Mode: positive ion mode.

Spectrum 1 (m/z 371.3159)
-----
(129.0547,100) C6H9O3+
(111.0442,89) C6H7O2+
(147.0653,69) C6H11O4+
(101.0598,60) C5H9O2+
(71.0859,24) C5H11+
(57.0704,21) C4H9+
(83.0493,9) C5H7O+
(55.0548,8) C4H7+
-----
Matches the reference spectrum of Di(2-ethylhexyl) adipate. Formula C22H42O4, ion [M+H]+, structure CCCCC(CC)COC(=O)CCCCC(=O)OCC(CC)CCCC. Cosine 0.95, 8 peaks. RT = 747 s

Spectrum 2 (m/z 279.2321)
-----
(81.0701,100) C6H9+
(95.0856,93) C7H11+
(67.0547,71) C5H7+
(109.1013,34) C8H13+
(279.2326,32) C18H31O2+ (precursor)
(123.1170,21) C9H15+
(137.1326,16) C10H17+
(173.1327,12)
(121.1014,11) C9H13+
(151.1489,8) C11H19+
-----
Composition C18H31O2+; not identified further. Likely class: Fatty Acyls. RT = 662 s

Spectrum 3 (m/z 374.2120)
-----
(209.0963,100) C15H13O+
(98.9842,18)
(50.9305,9)
-----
Composition C25H28NO2+; not identified further. RT = 669 s

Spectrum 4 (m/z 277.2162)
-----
(277.2167,100) C18H29O2+ (precursor)
(93.0701,56) C7H9+
(135.1168,31) C10H15+
(107.0857,31) C8H11+
(81.0703,25) C6H9+
(121.1013,24) C9H13+
(79.0546,24) C6H7+
(147.1170,22) C11H15+
(149.1323,21) C11H17+
(67.0547,19) C5H7+
-----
Composition C18H29O2+; not identified further. Likely class: Fatty Acyls. RT = 671 s

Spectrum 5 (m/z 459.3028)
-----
(347.1772,100) C20H28O3P+
(291.1142,45) C16H20O3P+
(235.0522,43) C12H12O3P+
(57.0704,16) C4H9+
(403.2385,14) C24H36O3P+ (loss of C4H8)
(383.9377,5)
(251.1562,5)
(238.9376,4)
(103.1202,4)
(343.3466,4)
-----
Composition C28H44O3P+; not identified further. Likely class: Benzene and substituted derivatives. RT = 753 s

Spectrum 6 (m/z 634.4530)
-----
(89.0598,100) C4H9O2+
(133.0860,56) C6H13O3+
(71.0859,33) C5H11+
(291.2322,23) C19H31O2+
(85.1014,21) C6H13+
(247.2057,21) C17H27O+
(87.0442,18) C4H7O2+
(121.0650,16) C8H9O+
(57.0704,16) C4H9+
(177.1124,11) C8H17O4+
-----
Level 2: Nonoxynol-9 | C33H60O10 | [M+NH4]+ | CCCCCCCCCc1ccc(OCCOCCOCCOCCOCCOCCOCCOCCOCCO)cc1. Class: Benzenoids / Phenol ethers. RT = 679 s

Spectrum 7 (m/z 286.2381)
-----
(156.1021,100) C8H14NO2+
(128.1070,47) C7H14NO+
(174.1126,17) C8H16NO3+
(286.2383,5) C16H32NO3+ (precursor)
(57.0704,4) C4H9+
(71.0858,3)
(72.0448,3)
-----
C16H32NO3+; most likely C16H31NO3 as [M+H]+. No structure assigned. RT = 650 s

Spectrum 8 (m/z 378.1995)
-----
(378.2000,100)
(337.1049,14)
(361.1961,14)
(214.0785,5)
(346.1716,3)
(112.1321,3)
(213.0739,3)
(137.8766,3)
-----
Unassigned. RT = 637 s

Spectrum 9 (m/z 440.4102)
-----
(440.4102,100) C27H54NO3+ (precursor)
(340.3214,71) C21H42NO2+
(283.2634,56) C18H35O2+
(102.0915,20) C5H12NO+
(300.2905,13) C18H38NO2+
(62.0606,13) C2H8NO+
(85.0649,10) C5H9O+
(57.0703,5) C4H9+
(123.1168,5) C9H15+
(84.0809,5) C5H10N+
-----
C27H54NO3+; most likely C27H53NO3 as [M+H]+. No structure assigned. Likely class: Fatty Acyls. RT = 638 s.
Possible structures for C27H53NO3 [M+H]+ (probability): CCCCCCCCCCCCCCCC(=O)OCCN1C(C)(C)CC(O)CC1(C)C (in silico) (0.20); not listed (0.80)

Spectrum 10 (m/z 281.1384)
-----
(135.0805,100) C9H11O+
(107.0856,45) C8H11+
(69.0339,36) C4H5O+
(57.0341,13) C3H5O+
(129.0547,12) C6H9O3+
(61.0289,12) C2H5O2+
(85.0285,12) C4H5O2+
(83.0495,10) C5H7O+
(111.0441,9) C6H7O2+
(147.0652,8) C6H11O4+
-----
Composition C15H21O5+; not identified further. RT = 620 s.
Possible structures for C15H22O6 [M+H-H2O]+ (probability): Cc1ccc(C2OC(CO)C(O)C(C(O)CO)O2)cc1C (0.27); Cc1ccc(C2OCC(O)C(C(O)C(O)CO)O2)cc1C (0.09); Cc1ccc(C2OCC(O)C(C(O)C(O)CO)O2)c(C)c1 (0.07); not listed (0.57)

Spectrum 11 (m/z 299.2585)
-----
(83.0857,100) C6H11+
(97.1013,90) C7H13+
(69.0702,86) C5H9+
(95.0856,81) C7H11+
(81.0701,67) C6H9+
(299.2585,67) C18H35O3+ (precursor)
(109.1012,63) C8H13+
(111.1169,50) C8H15+
(67.0546,39) C5H7+
(57.0704,32) C4H9+
-----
Composition C18H35O3+; not identified further. RT = 689 s

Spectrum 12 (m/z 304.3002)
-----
(304.3001,100) C21H38N+ (precursor)
(91.0543,39) C7H7+
(212.2374,21) C14H30N+ (loss of C7H8)
(58.0656,12) C3H8N+
-----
[M]+ of C21H38N: Benzododecinium, CCCCCCCCCCCC[N+](C)(C)Cc1ccccc1, or an isomer much like it. Likely class: Benzene and substituted derivatives. RT = 589 s.
Possible structures for C21H38N [M]+ (probability): Benzododecinium, CCCCCCCCCCCC[N+](C)(C)Cc1ccccc1 (0.97); not listed (0.03)

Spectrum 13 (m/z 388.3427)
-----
(129.0547,100) C6H9O3+
(111.0442,73) C6H7O2+
(147.0653,72) C6H11O4+
(101.0598,34) C5H9O2+
(71.0859,19) C5H11+
(57.0704,15) C4H9+
(259.1910,5) C14H27O4+
(83.0492,5) C5H7O+
(55.0548,4)
(241.1802,3)
-----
Composition C22H46NO4+; not identified further. RT = 748 s

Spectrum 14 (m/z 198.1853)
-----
(163.1483,100) C12H19+ (loss of H2O + NH3)
(198.1856,87) C12H24NO+ (precursor)
(83.0858,79) C6H11+
(181.1583,53) C12H21O+ (loss of NH3)
(97.1013,38) C7H13+
(81.0702,30) C6H9+
(55.0548,29) C4H7+
(115.9642,28)
(57.0704,26) C4H9+
(69.0703,22) C5H9+
-----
Composition C12H24NO+; not identified further. RT = 726 s

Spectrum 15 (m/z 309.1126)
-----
(147.0442,100) C9H7O2+
(225.0912,52) C15H13O2+ (loss of C4H4O2)
(309.1126,15) C19H17O4+ (precursor)
(131.0492,11) C9H7O+
(121.0648,6) C8H9O+
(107.0490,5) C7H7O+
(189.0552,5) C11H9O3+
(119.0494,4) C8H7O+
(121.0286,2) C7H5O2+
-----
Putatively Bisdemethoxycurcumin (C19H16O4, [M+H]+): c1(C=CC(=O)CC(=O)C=Cc2ccc(O)cc2)ccc(O)cc1 The spectrum does not separate it from 5-hydroxy-1,7-bis(4-hydroxyphenyl)hepta-1,4,6-trien-3-one (O=C(C=Cc1ccc(O)cc1)C=C(O)C=Cc1ccc(O)cc1). Belongs to Diarylheptanoids. RT = 607 s

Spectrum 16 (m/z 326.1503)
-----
(280.1446,100) C17H18N3O+ (loss of CH2O2)
(326.1503,48) C18H20N3O3+ (precursor)
(185.0711,33) C11H9N2O+
(213.0662,30) C12H9N2O2+
(261.8953,5)
(224.0813,3)
(212.0807,3)
(262.1348,2)
(233.8995,2)
(205.7870,2)
-----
C18H20N3O3+; most likely C18H19N3O3 as [M+H]+. No structure assigned. RT = 632 s.
Possible structures for C18H19N3O3 [M+H]+ (probability): CCC(C)C(NC(=O)c1cc2c(cn1)[nH]c1ccccc12)C(=O)O (0.05); CC(C)CC(NC(=O)c1nccc2c1[nH]c1ccccc12)C(=O)O (in silico) (0.04); CC(C)CC(NC(=O)c1cc2c(cn1)[nH]c1ccccc12)C(=O)O (0.03); not listed (0.88)

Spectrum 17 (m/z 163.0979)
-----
(54.0344,100) C3H4N+
(163.0982,47) C8H11N4+ (precursor)
(122.0713,33) C6H8N3+ (loss of C2H3N)
(81.0448,29) C4H5N2+ (loss of C4H6N2)
(140.0822,26)
(98.0717,12) C4H8N3+ (loss of C4H3N)
(82.0530,6)
(123.0792,6)
(80.9482,5)
(99.0557,4)
-----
Composition C8H11N4+; not identified further. RT = 830 s

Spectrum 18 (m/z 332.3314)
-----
(332.3315,100) C23H42N+ (precursor)
(91.0543,36) C7H7+
(240.2688,21) C16H34N+ (loss of C7H8)
(58.0657,14) C3H8N+
-----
[M]+ of C23H42N: Benzyl-dimethyl-tetradecylammonium, CCCCCCCCCCCCCC[N+](C)(C)Cc1ccccc1, or an isomer much like it. Likely class: Benzene and substituted derivatives. RT = 630 s.
Possible structures for C23H42N [M]+ (probability): Benzyl-dimethyl-tetradecylammonium, CCCCCCCCCCCCCC[N+](C)(C)Cc1ccccc1 (0.97); not listed (0.03)

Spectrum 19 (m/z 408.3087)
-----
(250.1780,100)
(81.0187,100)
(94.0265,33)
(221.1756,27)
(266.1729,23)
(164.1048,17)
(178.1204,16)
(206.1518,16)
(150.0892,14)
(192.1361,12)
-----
Unassigned. RT = 723 s

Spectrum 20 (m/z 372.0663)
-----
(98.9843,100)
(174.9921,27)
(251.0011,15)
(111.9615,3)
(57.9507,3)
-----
Unassigned. RT = 585 s

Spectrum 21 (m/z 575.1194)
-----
(107.0492,100) C7H7O+
(297.0404,28) C16H9O6+
(329.0302,24) C16H9O8+
(557.1075,24) C30H21O11+ (loss of H2O)
(137.0234,21) C7H5O3+
(409.0552,19) C21H13O9+
(367.0457,19) C19H11O8+
(339.0501,18) C18H11O7+
(153.0182,9) C7H5O4+
(451.0670,8) C23H15O10+
-----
C30H23O12+; most likely C30H22O12 as [M+H]+. No structure assigned. RT = 543 s

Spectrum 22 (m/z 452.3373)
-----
(149.0235,100) C8H5O3+
(167.0345,25) C8H7O4+
(71.0858,24) C5H11+
(129.1275,15) C8H17O+
(69.0703,13) C5H9+
(111.1172,11) C8H15+
(57.0704,9) C4H9+
(388.8871,5)
(239.1494,5)
(74.0968,4)
-----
C26H46NO5+; most likely C26H42O5 as [M+NH4]+. No structure assigned. Likely class: Benzene and substituted derivatives. RT = 701 s

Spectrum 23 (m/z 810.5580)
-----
(89.0599,100) C4H9O2+
(133.0860,46) C6H13O3+
(87.0441,30) C4H7O2+
(71.0859,28) C5H11+
(85.1013,21) C6H13+
(291.2311,19) C19H31O2+
(247.2063,16) C17H27O+
(57.0705,13) C4H9+
(147.0807,12) C10H11O+
(177.1127,8) C8H17O4+
-----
C41H80NO14+; most likely C41H76O14 as [M+NH4]+. No structure assigned. Likely class: Phenol ethers. RT = 677 s.
Possible structures for C41H76O14 [M+NH4]+ (probability): CCCCCCCCCc1ccc(OCCOCCOCCOCCOCCOCCOCCOCCOCCOCCOCCOCCOCCO)cc1 (0.46); CCCCCCC(C)(C)c1ccc(OCCOCCOCCOCCOCCOCCOCCOCCOCCOCCOCCOCCOCCO)cc1 (0.07); CCC(C)CCC(CC)c1ccc(OCCOCCOCCOCCOCCOCCOCCOCCOCCOCCOCCOCCOCCO)cc1 (0.05); CCCCCC(C)(CC)c1ccc(OCCOCCOCCOCCOCCOCCOCCOCCOCCOCCOCCOCCOCCO)cc1 (0.04); not listed (0.38)

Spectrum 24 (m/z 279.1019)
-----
(223.0755,100) C15H11O2+ (loss of C3H4O)
(251.0705,63) C16H11O3+ (loss of C2H4)
(167.0857,43) C13H11+
(195.0804,42) C14H11O+ (loss of C4H4O2)
(233.0597,18) C16H9O2+ (loss of C2H6O)
(95.0855,12)
(179.0858,10) C14H11+
(81.0701,9) C6H9+
(149.0236,6) C8H5O3+
(205.0647,6) C15H9O+ (loss of C3H6O2)
-----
Composition C18H15O3+; not identified further. RT = 660 s

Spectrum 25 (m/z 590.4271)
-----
(89.0599,100)
(133.0860,58)
(71.0859,36) C5H11+
(121.0649,28) C8H9O+
(247.2066,23) C17H27O+
(291.2326,22) C19H31O2+
(85.1013,22) C6H13+
(57.0705,14) C4H9+
(87.0444,13) C4H7O2+
(147.0807,13) C10H11O+
-----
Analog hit: Nonoxynol-9 | CCCCCCCCCc1ccc(OCCOCCOCCOCCOCCOCCOCCOCCOCCO)cc1 | [M+NH4]+ | delta -44.0262 | -C2H4O. Formula C31H56O9, [M+NH4]+. Treat the relationship as a lead only. RT = 680 s

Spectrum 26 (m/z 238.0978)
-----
(238.0977,100) C14H12N3O+ (precursor)
(183.0919,16) C12H11N2+ (loss of C2HNO)
(196.0872,12) C12H10N3+ (loss of C2H2O)
(211.0868,11) C13H11N2O+ (loss of HCN)
(169.0764,7) C11H9N2+ (loss of C3H3NO)
(179.0606,6) C12H7N2+ (loss of C2H5NO)
(223.0746,6) C13H9N3O+•
(170.0608,3) C11H8NO+ (loss of C3H4N2)
(197.0710,3) C12H9N2O+ (loss of C2H3N)
(197.1283,2)
-----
Composition C14H12N3O+; not identified further. RT = 509 s

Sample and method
Mass spectrometer: Q Exactive
Preparation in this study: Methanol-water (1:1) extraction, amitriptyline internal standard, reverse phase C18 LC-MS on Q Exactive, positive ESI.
Treatment: reference chemical mix
Method: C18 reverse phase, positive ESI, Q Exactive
Extract: methanol-water (1:1)
Run type: medium control
Medium: diluted BHI
Time: 0 h
Setting: anaerobic
Dataset: Bacteroides thetaiotaomicron
